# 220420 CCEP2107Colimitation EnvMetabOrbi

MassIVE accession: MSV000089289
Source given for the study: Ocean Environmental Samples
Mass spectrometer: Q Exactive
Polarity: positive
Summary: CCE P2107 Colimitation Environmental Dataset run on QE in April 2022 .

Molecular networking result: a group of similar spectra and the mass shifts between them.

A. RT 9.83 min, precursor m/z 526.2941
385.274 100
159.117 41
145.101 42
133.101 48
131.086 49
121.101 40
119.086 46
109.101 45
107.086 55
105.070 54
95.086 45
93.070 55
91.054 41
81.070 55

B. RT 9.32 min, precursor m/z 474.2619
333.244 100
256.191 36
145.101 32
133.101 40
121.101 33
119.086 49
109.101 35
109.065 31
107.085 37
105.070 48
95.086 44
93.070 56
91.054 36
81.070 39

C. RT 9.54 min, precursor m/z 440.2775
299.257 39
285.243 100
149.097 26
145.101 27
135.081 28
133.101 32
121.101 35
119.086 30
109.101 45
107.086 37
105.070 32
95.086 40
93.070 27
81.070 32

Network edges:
B to A: +52.032, +C4H4
C to A: +86.017, +C7H2

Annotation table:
A: [M+H]+ of LPE 22:6, C27H44NO7P (rule-based lipid annotation).
B: Fragments are those of a lysophosphatidylethanolamine. Mass fits LPE 18:4, C23H40NO7P, as [M+H]+.
C: LPE 15:0, C20H42NO7P, [M+H]+; lysophosphatidylethanolamine by its class-specific fragments. The spectrum gives chain length, not branching or attachment site.
